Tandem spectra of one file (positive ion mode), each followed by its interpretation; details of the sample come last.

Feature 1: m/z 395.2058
- strong (>50%): 233.1533 [C15H21O2+]
- medium (15-50%): 215.1428 [C15H19O+] 187.1478 [C14H19+] 173.0959 [C12H13O+] 203.1428 [C14H19O+] 187.1116 [C13H15O+] 161.0959 [C11H13O+] 189.1272 [C13H17O+] 159.1166 [C12H15+]
- weak (<15%): 145.1010 [C11H13+] 217.1585 [C15H21O+] 85.0289 [C4H5O2+] 175.1116 [C12H15O+] 119.0857 [C9H11+] 197.1322 [C15H17+] 173.1322 [C13H17+] 177.1272 [C12H17O+] 131.0854 [C10H11+]
Call: The ion is C21H31O7+. Retention time: 3.9 min.

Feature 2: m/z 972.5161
- strong (>50%): 435.3254 [C30H43O2+] 85.0289 [C4H5O2+]
- medium (15-50%): 129.0548 [C6H9O3+] 389.3195 [C29H41+] 177.1634 [C13H21+] 285.1850 [C19H25O2+] 201.1635 [C15H21+] 121.1012 [C9H13+] 95.0859 [C7H11+] 83.0497 [C5H7O+] 453.3375 [C30H45O3+] 149.1324 [C11H17+] 175.1479 [C13H19+]
- weak (<15%): 107.0860 [C8H11+] 239.1793 [C18H23+] 109.1014 [C8H13+] 259.1703 [C17H23O2+] 145.1018 [C11H13+]
Call: C48H78NO19+; most likely C48H74O19 as [M+NH4]+. No structure assigned. Retention time: 4.1 min.
Structure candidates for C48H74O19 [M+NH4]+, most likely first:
CC1OC(OC2C(OC3C(OC4CCC5(C)C(CCC6(C)C5CC=C5C7CC8(C)CC(OC8=O)C7(C)CCC56C)C4(C)CO)OC(C(=O)O)C(O)C3O)OC(CO)C(O)C2O)C(O)C(O)C1O 0.32
Dumortierinoside A, CC1OC(OC2C(OC3C(OC4CCC5(C)C(CCC6(C)C5CC=C5C7CC(C)(C)CC(O)C78CC(OC8=O)C56C)C4(C)C)OC(C(=O)O)C(O)C3O)OC(CO)C(O)C2O)C(O)C(O)C1O 0.06
CC1OC(OC2C(OC3C(OC4CCC5(C)C(CCC6(C)C5CC=C5C7CC(C)(C(=O)O)CC(=O)C7(C)CCC56C)C4(C)C)OC(C(=O)O)C(O)C3O)OC(CO)C(O)C2O)C(O)C(O)C1O 0.06
something else 0.56

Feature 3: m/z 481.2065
- strong (>50%): 233.1532 [C15H21O2+]
- medium (15-50%): 215.1427 [C15H19O+] 187.1478 [C14H19+] 173.0959 [C12H13O+] 189.1271 [C13H17O+] 203.1428 [C14H19O+] 217.1584 [C15H21O+] 187.1116 [C13H15O+]
- weak (<15%): 175.1115 [C12H15O+] 161.0958 [C11H13O+] 145.1010 [C11H13+] 159.1166 [C12H15+] 109.0650 [C7H9O+] 119.0856 [C9H11+] 133.1010 [C10H13+] 197.1322 [C15H17+] 85.0289 [C4H5O2+] 157.1009 [C12H13+]
Call: The ion is C24H33O10+. Class: Prenol lipids. Retention time: 4.1 min.

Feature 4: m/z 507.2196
- strong (>50%): 507.2198 [C24H36NaO10+ (precursor)]
- medium (15-50%): 289.0526 [C9H14NaO9+]
- weak (<15%): 463.2299 [C23H36NaO8+] 287.0367 [C9H12NaO9+] 245.0630 [C8H14NaO7+] 271.0425 [C9H12NaO8+] 489.2098 [C24H34NaO9+] 227.0519 [C8H12NaO6+] 119.0859 [C9H11+] 175.1483 [C13H19+] 421.2208 [C21H34NaO7+] 203.0521 [C6H12NaO6+] 243.0484 [C8H12NaO7+] 121.1013 [C9H13+] 75.0089 445.2108 173.1328 149.0967
Call: C24H36NaO10+; most likely C24H36O10 as [M+Na]+. No structure assigned. Class: Prenol lipids. Retention time: 4.1 min.

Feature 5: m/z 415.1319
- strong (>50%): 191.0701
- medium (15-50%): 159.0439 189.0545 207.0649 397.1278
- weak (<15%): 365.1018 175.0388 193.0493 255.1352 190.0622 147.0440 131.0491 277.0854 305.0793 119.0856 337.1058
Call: Unassigned. Retention time: 4.2 min.

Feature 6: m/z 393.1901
- strong (>50%): 217.1584 [C15H21O+] 215.1428 [C15H19O+] 233.1533 [C15H21O2+] 161.0959 [C11H13O+] 175.1116 [C12H15O+] 189.1272 [C13H17O+]
- medium (15-50%): 173.0959 [C12H13O+] 187.1479 [C14H19+] 145.1011 [C11H13+] 133.1011 [C10H13+] 187.1116 [C13H15O+] 109.0650 [C7H9O+] 97.0288 [C5H5O2+] 147.1165 [C11H15+] 159.1167 [C12H15+] 189.1633 [C14H21+] 119.0856 [C9H11+] 157.1012 [C12H13+]
Call: C21H29O7+; most likely C21H28O7 as [M+H]+. No structure assigned. Retention time: 4.2 min.

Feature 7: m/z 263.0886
- strong (>50%): 231.0626 [C11H12NaO4+] 199.0364
- medium (15-50%): 263.0883 [C12H16NaO5+ (precursor)]
- weak (<15%): 213.0522 203.0677 [C10H12NaO3+] 235.0885 245.1174 217.1222 245.0782 233.1172 199.1125 203.0336 186.1045 177.0905
Call: The ion is C12H16NaO5+. Another ion of the same compound would help confirm this. Retention time: 4.2 min.

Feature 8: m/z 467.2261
- strong (>50%): 201.1635 [C15H21+] 159.1166 [C12H15+]
- medium (15-50%): 173.1323 [C13H17+] 85.0289 [C4H5O2+] 145.1010 [C11H13+] 127.0389 [C6H7O3+] 219.1743 [C15H23O+] 203.1789 [C15H23+] 107.0856 [C8H11+] 119.0856 [C9H11+] 95.0860 [C7H11+] 97.0287 [C5H5O2+] 147.1167 [C11H15+] 109.0286 [C6H5O2+] 105.0700 [C8H9+] 161.1322 [C12H17+] 228.0385 133.1011 [C10H13+]
Call: The ion is C24H35O9+. Class: Prenol lipids. Retention time: 4.2 min.

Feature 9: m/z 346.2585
- strong (>50%): 155.1065 [C9H15O2+] 173.1173 [C9H17O3+] 275.2002 [C18H27O2+] 109.1015 [C8H13+] 195.1378
- medium (15-50%): 107.0858 [C8H11+] 81.0704 149.1323 [C11H17+] 133.1012 [C10H13+] 93.0703 95.0859 119.0856 [C9H11+] 159.1168 [C12H15+] 125.0962 [C8H13O+] 97.1016 91.0547 105.0701 [C8H9+] 79.0548
Call: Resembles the [M+NH4]+ spectrum of FA 18:1;O3 (m/z 348.2744); the precursor differs by -H2. (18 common, 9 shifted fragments) That gives C18H32O5 ([M+NH4]+). The formula is firmer than the structure. Retention time: 4.2 min.

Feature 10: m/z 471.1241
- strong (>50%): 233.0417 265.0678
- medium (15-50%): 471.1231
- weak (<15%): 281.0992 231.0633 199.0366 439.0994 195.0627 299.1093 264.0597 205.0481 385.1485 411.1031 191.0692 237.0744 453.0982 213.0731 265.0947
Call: Unassigned. Retention time: 4.3 min.

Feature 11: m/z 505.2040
- strong (>50%): 505.2042 [C24H34NaO10+ (precursor)]
- medium (15-50%): 461.2137 [C23H34NaO8+]
- weak (<15%): 204.1824 105.0184 [C3H5O4+] 419.2016 203.1791 [C15H23+] 127.0392 [C6H7O3+] 85.0289 [C4H5O2+] 222.1929 97.0287 [C5H5O2+] 128.0423 257.1517 [C15H22NaO2+] 221.1908 [C15H25O+] 231.0492 [C9H11O7+] 95.0859 [C7H11+] 109.0287 [C6H5O2+] 81.0706 [C6H9+] 287.0369 [C9H12NaO9+]
Call: C24H34NaO10+; most likely C24H34O10 as [M+Na]+. No structure assigned. Retention time: 4.3 min.

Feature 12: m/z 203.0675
- strong (>50%): 203.0678 [C10H12NaO3+ (precursor)] 95.0859 [C7H11+] 147.1166 109.1012
- medium (15-50%): 119.0856 [C9H11+] 107.0857 [C8H11+] 81.0703 [C6H9+] 133.1011 161.1323 105.0702 [C8H9+] 175.1481 121.1013 93.0702 [C7H9+]
- weak (<15%): 123.1166 91.0548 [C7H7+] 137.0352 79.0547 [C6H7+] 146.0390
Call: The ion is C10H12NaO3+. Retention time: 4.4 min.

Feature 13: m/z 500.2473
- strong (>50%): 145.1010 [C11H13+] 159.1168 [C12H15+] 119.0856 [C9H11+] 201.1634 [C15H21+] 147.1166 [C11H15+] 95.0859 [C7H11+] 199.1481 [C15H19+] 107.0858 [C8H11+] 219.1737 [C15H23O+] 133.1011 [C10H13+] 217.1582 [C15H21O+] 105.0702 [C8H9+] 173.1326 [C13H17+]
- medium (15-50%): 189.1636 [C14H21+] 157.1008 [C12H13+] 81.0705 [C6H9+] 143.0851 [C11H11+] 93.0704 [C7H9+]
Call: C24H38NO10+; most likely C24H34O10 as [M+NH4]+. No structure assigned. Class: Prenol lipids. Retention time: 4.4 min.

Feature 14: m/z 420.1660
- strong (>50%): 207.0650 [C11H11O4+]
- medium (15-50%): 385.1285 [C21H21O7+] 353.1033 [C20H17O6+] 193.0490 [C10H9O4+] 307.0950 175.0393 [C10H7O3+] 179.0702 [C10H11O3+] 311.1264 325.1073 [C19H17O5+] 265.0854 279.1012 [C18H15O3+] 163.0388 [C9H7O3+]
- weak (<15%): 249.0903 339.1234 [C20H19O5+] 335.0918 [C20H15O5+] 293.0804 [C18H13O4+] 275.0702 [C18H11O3+] 151.0756 [C9H11O2+]
Call: C21H26NO8+; most likely C21H22O8 as [M+NH4]+. No structure assigned. Retention time: 4.5 min.

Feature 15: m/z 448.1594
- strong (>50%): 207.0649 [C11H11O4+]
- medium (15-50%): 175.0387 [C10H7O3+] 193.0493 [C10H9O4+]
- weak (<15%): 147.0438 [C9H7O2+] 165.0544 363.0853 179.0700
Call: Tentative composition C22H26NO9+. Retention time: 4.6 min.

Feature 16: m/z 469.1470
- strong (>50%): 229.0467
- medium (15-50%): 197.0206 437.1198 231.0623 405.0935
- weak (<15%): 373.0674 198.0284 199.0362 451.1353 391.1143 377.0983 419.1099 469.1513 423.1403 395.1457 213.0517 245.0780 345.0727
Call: Unknown. Retention time: 4.8 min.

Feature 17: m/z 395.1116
- strong (>50%): 303.0647 [C19H11O4+] 363.0858 [C21H15O6+]
- medium (15-50%): 275.0698 [C18H11O3+] 335.0909 [C20H15O5+] 307.0959 [C19H15O4+] 203.0700 [C12H11O3+] 331.0596 [C20H11O5+] 247.0749 [C17H11O2+]
- weak (<15%): 219.0802 [C16H11O+] 395.1123 [C22H19O7+ (precursor)] 190.0623 [C11H10O3+•] 381.0963 [C21H17O7+] 204.0778 189.0546 [C11H9O3+] 191.0852 [C15H11+] 191.0694 367.1171 [C21H19O6+] 293.0806
Call: The ion is C22H19O7+. Retention time: 4.9 min.

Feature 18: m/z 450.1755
- strong (>50%): 207.0650 [C11H11O4+]
- medium (15-50%): 175.0388 [C10H7O3+] 193.0494 [C10H9O4+]
- weak (<15%): 195.0648 [C10H11O4+] 147.0440 [C9H7O2+] 135.0441 [C8H7O2+] 163.0388 165.0544
Call: The ion is C22H28NO9+. Retention time: 4.9 min.

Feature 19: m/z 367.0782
- strong (>50%): 367.0782 [C18H16NaO7+ (precursor)] 339.0835 [C17H16NaO6+]
- medium (15-50%): 335.0903 275.0694
- weak (<15%): 307.0960 307.0570 [C16H12NaO5+] 303.0644 219.0809 [C16H11O+] 247.0750 [C17H11O2+] 189.0158 [C8H6NaO4+] 293.0809 [C18H13O4+] 243.0650 [C14H11O4+] 323.0890 [C17H16NaO5+] 335.0523 [C17H12NaO6+] 235.1098 191.0852 291.1028 308.1040
Call: C18H16NaO7+; most likely C18H16O7 as [M+Na]+. No structure assigned. Retention time: 4.9 min.

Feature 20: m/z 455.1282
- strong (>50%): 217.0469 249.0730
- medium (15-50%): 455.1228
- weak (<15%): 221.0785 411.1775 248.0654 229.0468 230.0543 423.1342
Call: Not annotated. Retention time: 5.0 min.

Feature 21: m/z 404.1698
- strong (>50%): 149.0596 [C9H9O2+] 207.0650 [C11H11O4+]
- medium (15-50%): 175.0388 [C10H7O3+] 193.0494 [C10H9O4+]
- weak (<15%): 147.0439 [C9H7O2+] 121.0649 [C8H9O+] 181.0859 [C10H13O3+] 93.0702 [C7H9+] 165.0546 91.0547
Call: The ion is C21H26NO7+. Retention time: 5.0 min.

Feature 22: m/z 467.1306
- strong (>50%): 467.1306 [C23H24NaO9+ (precursor)]
- medium (15-50%): 435.1041 [C22H20NaO8+] 423.1405 [C22H24NaO7+] 391.1145 [C21H20NaO6+] 379.1509 [C21H24NaO5+]
- weak (<15%): 261.0732 [C12H14NaO5+] 229.0467 [C11H10NaO4+] 205.0494 [C11H9O4+] 260.0657 [C12H13NaO5+•] 245.0417 [C11H10NaO5+] 235.1323 [C14H19O3+] 201.0525 [C10H10NaO3+] 262.9225 313.0681 [C15H14NaO6+] 261.1121 [C15H17O4+] 216.0762 399.1229 347.1237
Call: C23H24NaO9+; most likely C23H24O9 as [M+Na]+. No structure assigned. Retention time: 5.2 min.

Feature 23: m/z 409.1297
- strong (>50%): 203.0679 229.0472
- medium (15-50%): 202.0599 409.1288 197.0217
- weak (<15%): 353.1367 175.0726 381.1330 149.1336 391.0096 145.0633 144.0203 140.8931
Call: No annotation. Retention time: 5.3 min.

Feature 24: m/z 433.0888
- strong (>50%): 433.0891 [C22H18NaO8+ (precursor)] 119.0856 [C9H11+]
- medium (15-50%): 120.0889 135.0803 [C9H11O+] 136.0837
- weak (<15%): 351.1819 369.1947 228.0395 [C11H9NaO4+•] 107.0858 [C8H11+] 229.0748 401.0634 [C21H14NaO7+] 229.0482 [C11H10NaO4+] 213.0806 129.0546 319.8876 145.1022 132.0992 77.0449
Call: C22H18NaO8+; most likely C22H18O8 as [M+Na]+. No structure assigned. Retention time: 5.4 min.

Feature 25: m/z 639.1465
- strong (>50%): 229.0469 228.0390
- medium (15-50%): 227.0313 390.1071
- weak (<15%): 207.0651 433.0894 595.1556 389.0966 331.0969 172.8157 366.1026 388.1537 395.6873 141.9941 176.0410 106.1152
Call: Unassigned. Retention time: 5.4 min.

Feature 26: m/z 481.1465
- strong (>50%): 481.1467 [C24H26NaO9+ (precursor)]
- medium (15-50%): 449.1203 [C23H22NaO8+] 437.1567 [C23H26NaO7+] 393.1665 [C22H26NaO5+] 405.1307 [C22H22NaO6+]
- weak (<15%): 261.0729 [C12H14NaO5+] 229.0463 391.1156 [C21H20NaO6+] 243.0619 327.0823 260.0663 275.0892 [C13H16NaO5+] 403.0801 435.1022 361.1411 [C21H22NaO4+] 244.0701 245.0789 344.7964
Call: C24H26NaO9+; most likely C24H26O9 as [M+Na]+. No structure assigned. Retention time: 5.4 min.

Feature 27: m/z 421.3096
- strong (>50%): 403.2991 [C29H39O+] 421.3093 [C29H41O2+ (precursor)]
- medium (15-50%): 203.1431 [C14H19O+] 159.1165 [C12H15+] 95.0859 [C7H11+] 119.0860 [C9H11+] 107.0858 [C8H11+] 145.1014 [C11H13+] 213.1635 [C16H21+] 109.1016 [C8H13+] 105.0705 [C8H9+] 173.1322 [C13H17+] 187.1485 [C14H19+] 81.0705 [C6H9+] 175.1484 [C13H19+] 171.1168 [C13H15+]
- weak (<15%): 133.1015 [C10H13+] 347.2379 [C25H31O+]
Call: The ion is C29H41O2+. Retention time: 5.5 min.

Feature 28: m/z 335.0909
- strong (>50%): 335.0907 [C20H15O5+ (precursor)] 275.0699 [C18H11O3+] 247.0751 [C17H11O2+]
- medium (15-50%): 219.0800 [C16H11O+] 307.0957 191.0851 [C15H11+] 279.1017 [C18H15O3+] 207.0809 [C15H11O+]
- weak (<15%): 293.0809 [C18H13O4+] 190.0786 [C15H10+•] 265.0863 [C17H13O3+] 303.0668 231.0812 [C17H11O+] 220.0880 189.0699 [C15H9+] 318.1544 95.0860 81.0707
Call: The ion is C20H15O5+. Retention time: 5.5 min.

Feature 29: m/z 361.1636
- strong (>50%): 219.0653 [C12H11O4+] 213.0543 [C13H9O3+] 293.1166 [C19H17O3+]
- medium (15-50%): 311.1277 [C19H19O4+] 265.1219 [C18H17O2+] 283.1326 [C18H19O3+] 325.1416 343.1524 255.1376 [C17H19O2+] 237.1282 [C17H17O+]
- weak (<15%): 233.0446 [C12H9O5+] 185.0596 [C12H9O2+] 329.1379 [C19H21O5+] 187.0387 [C11H7O3+] 205.0498 [C11H9O4+] 227.1429 [C16H19O+] 201.0549 [C12H9O3+] 187.0755 [C12H11O2+]
Call: C20H25O6+; most likely C20H24O6 as [M+H]+. No structure assigned. Retention time: 5.6 min.

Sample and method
Sample origin: Stachytarpheta cayennensis
MS platform: Q Exactive
Preparation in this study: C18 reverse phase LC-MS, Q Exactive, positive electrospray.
Run details: extract: methanol-water (4:1); method: C18 reverse phase, positive mode, Q Exactive; material: plant; latitude and longitude as deposited: 21.62 N, 158.01 W
Dataset: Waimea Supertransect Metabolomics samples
